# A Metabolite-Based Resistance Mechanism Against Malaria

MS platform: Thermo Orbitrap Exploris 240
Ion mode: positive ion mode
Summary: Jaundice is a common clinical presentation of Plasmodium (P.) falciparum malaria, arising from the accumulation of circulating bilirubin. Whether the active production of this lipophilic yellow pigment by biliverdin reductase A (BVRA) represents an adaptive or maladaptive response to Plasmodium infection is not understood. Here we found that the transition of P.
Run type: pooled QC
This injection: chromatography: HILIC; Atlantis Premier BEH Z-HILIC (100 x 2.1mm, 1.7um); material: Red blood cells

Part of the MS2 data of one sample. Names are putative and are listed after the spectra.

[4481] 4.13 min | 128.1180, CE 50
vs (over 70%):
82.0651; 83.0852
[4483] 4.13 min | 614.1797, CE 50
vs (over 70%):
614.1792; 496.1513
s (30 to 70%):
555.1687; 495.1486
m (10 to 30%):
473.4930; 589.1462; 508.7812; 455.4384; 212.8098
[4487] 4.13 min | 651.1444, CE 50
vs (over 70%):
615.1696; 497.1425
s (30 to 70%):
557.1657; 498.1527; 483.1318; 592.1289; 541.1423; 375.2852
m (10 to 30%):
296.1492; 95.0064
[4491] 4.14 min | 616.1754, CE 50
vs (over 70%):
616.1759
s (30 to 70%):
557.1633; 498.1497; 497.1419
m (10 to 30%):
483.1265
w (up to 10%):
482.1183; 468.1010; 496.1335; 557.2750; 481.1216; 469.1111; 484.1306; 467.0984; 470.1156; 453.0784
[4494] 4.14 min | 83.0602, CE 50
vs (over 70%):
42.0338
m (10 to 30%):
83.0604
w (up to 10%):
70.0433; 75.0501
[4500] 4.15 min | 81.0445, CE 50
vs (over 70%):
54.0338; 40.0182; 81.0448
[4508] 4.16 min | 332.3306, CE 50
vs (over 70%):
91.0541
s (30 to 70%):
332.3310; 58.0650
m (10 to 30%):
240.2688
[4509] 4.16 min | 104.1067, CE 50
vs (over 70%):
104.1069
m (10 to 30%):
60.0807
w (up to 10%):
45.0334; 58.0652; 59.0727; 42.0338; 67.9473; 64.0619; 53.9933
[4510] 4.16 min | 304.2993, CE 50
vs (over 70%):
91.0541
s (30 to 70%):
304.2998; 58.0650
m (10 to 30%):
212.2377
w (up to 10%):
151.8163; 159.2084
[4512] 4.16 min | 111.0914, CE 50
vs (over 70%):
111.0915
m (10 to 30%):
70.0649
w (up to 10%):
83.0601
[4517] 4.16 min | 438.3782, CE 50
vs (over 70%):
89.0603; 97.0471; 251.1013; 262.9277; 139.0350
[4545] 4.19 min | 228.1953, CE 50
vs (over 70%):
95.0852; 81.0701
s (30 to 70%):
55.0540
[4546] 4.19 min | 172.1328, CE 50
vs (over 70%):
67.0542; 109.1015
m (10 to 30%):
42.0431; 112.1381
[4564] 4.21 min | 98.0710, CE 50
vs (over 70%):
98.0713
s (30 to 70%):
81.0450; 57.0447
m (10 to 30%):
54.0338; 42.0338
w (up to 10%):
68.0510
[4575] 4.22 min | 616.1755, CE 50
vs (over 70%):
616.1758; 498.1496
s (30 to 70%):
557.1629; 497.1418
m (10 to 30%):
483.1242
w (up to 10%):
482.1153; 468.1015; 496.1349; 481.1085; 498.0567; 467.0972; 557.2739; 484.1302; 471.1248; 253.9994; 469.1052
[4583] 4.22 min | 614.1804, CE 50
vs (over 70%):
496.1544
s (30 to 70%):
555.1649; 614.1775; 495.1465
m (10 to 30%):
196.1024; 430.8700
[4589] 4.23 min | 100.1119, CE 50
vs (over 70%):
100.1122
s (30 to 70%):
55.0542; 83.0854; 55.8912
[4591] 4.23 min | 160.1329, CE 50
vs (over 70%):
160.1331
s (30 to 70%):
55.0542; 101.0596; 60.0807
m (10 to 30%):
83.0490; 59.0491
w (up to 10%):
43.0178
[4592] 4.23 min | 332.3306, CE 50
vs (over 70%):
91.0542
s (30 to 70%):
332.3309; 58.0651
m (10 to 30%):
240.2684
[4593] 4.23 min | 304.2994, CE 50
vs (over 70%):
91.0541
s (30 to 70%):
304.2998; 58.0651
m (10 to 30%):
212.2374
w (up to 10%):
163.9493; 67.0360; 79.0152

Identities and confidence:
4481 (128.1180): Ion formula C6H14N3+; adduct and structure open. (p = 0.98).
Peak formulas, by exact mass: 82.0651 = C5H8N+ (loss of CH6N2)
4483 (614.1797): No confident match or formula.
4487 (651.1444): Unknown.
4491 (616.1754): Unassigned.
4494 (83.0602): Ion formula C4H7N2+; adduct and structure open.
Peak formulas, by exact mass: 42.0338 = C2H4N+ (loss of C2H3N); 83.0604 = precursor
4500 (81.0445): Ion formula C4H5N2+; adduct and structure open.
Peak formulas, by exact mass: 40.0182 = C2H2N+ (loss of C2H3N); 54.0338 = C3H4N+ (loss of HCN); 81.0448 = precursor
4508 (332.3306): [M]+ of C23H42N: Benzyl-dimethyl-tetradecylammonium, CCCCCCCCCCCCCC[N+](C)(C)Cc1ccccc1, or an isomer much like it.
Candidates for C23H42N [M]+, with the chance of each: Benzyl-dimethyl-tetradecylammonium, CCCCCCCCCCCCCC[N+](C)(C)Cc1ccccc1 (97%); not listed (3%)
Peak formulas, by exact mass: 58.0650 = C3H8N+; 91.0541 = C7H7+; 240.2688 = C16H34N+ (loss of C7H8); 332.3310 = precursor
4509 (104.1067): Choline, C[N+](C)(C)CCO; C5H14NO, [M]+. No standard was run. Class: Organonitrogen compounds. (p = 0.94).
Candidates for C5H14NO [M]+, with the chance of each: Choline, C[N+](C)(C)CCO (94%); not listed (6%)
Peak formulas, by exact mass: 42.0338 = C2H4N+ (loss of C3H10O); 45.0334 = C2H5O+ (loss of C3H9N); 58.0652 = C3H8N+ dimethyliminium; 60.0807 = C3H10N+ protonated trimethylamine; 104.1069 = precursor
4510 (304.2993): Ion formula C21H38N+; adduct and structure open. Class: Benzene and substituted derivatives.
Peak formulas, by exact mass: 58.0650 = C3H8N+; 91.0541 = C7H7+; 212.2377 = C14H30N+ (loss of C7H8); 304.2998 = precursor
4512 (111.0914): Ion formula C6H11N2+; adduct and structure open.
Peak formulas, by exact mass: 70.0649 = C4H8N+ (loss of C2H3N); 83.0601 = C4H7N2+ (loss of C2H4); 111.0915 = precursor
4517 (438.3782): Unassigned.
4545 (228.1953): Ion formula C13H26NO2+; adduct and structure open. (p = 1.00).
Candidates for C13H22O2 [M+NH4]+, with the chance of each: Neryl propionate, CCC(=O)OCC=C(C)CCC=C(C)C (35%); not listed (65%)
Peak formulas, by exact mass: 55.0540 = C4H7+ (loss of C9H19NO2); 81.0701 = C6H9+ (loss of C7H17NO2); 95.0852 = C7H11+ (loss of C6H15NO2)
4546 (172.1328): Ion formula C9H18NO2+; adduct and structure open.
Peak formulas, by exact mass: 67.0542 = C5H7+ (loss of C4H11NO2); 109.1015 = C8H13+ (loss of CH5NO2)
4564 (98.0710): Ion formula C4H8N3+; adduct and structure open.
Peak formulas, by exact mass: 42.0338 = C2H4N+ (loss of C2H4N2); 54.0338 = C3H4N+ (loss of CH4N2); 57.0447 = C2H5N2+ (loss of C2H3N); 81.0450 = C4H5N2+ (loss of NH3); 98.0713 = precursor
4575 (616.1755): No annotation.
4583 (614.1804): No confident match or formula.
4589 (100.1119): Ion formula C6H14N+; adduct and structure open. (p = 1.00).
Peak formulas, by exact mass: 55.0542 = C4H7+ (loss of C2H7N); 83.0854 = C6H11+ (loss of NH3); 100.1122 = precursor
4591 (160.1329): Ion formula C8H18NO2+; adduct and structure open.
Peak formulas, by exact mass: 43.0178 = C2H3O+ (loss of C6H15NO); 55.0542 = C4H7+ (loss of C4H11NO2); 59.0491 = C3H7O+ (loss of C5H11NO); 60.0807 = C3H10N+ (loss of C5H8O2); 83.0490 = C5H7O+ (loss of C3H11NO); 101.0596 = C5H9O2+ (loss of C3H9N); 160.1331 = precursor
4592 (332.3306): [M]+ of C23H42N: Benzyl-dimethyl-tetradecylammonium, CCCCCCCCCCCCCC[N+](C)(C)Cc1ccccc1, or an isomer much like it. Class: Benzene and substituted derivatives. (p = 0.97).
Candidates for C23H42N [M]+, with the chance of each: Benzyl-dimethyl-tetradecylammonium, CCCCCCCCCCCCCC[N+](C)(C)Cc1ccccc1 (97%); not listed (3%)
Peak formulas, by exact mass: 58.0651 = C3H8N+; 91.0542 = C7H7+; 240.2684 = C16H34N+ (loss of C7H8); 332.3309 = precursor
4593 (304.2994): Ion formula C21H38N+; adduct and structure open. Class: Benzene and substituted derivatives.
Peak formulas, by exact mass: 58.0651 = C3H8N+; 91.0541 = C7H7+; 212.2374 = C14H30N+ (loss of C7H8); 304.2998 = precursor
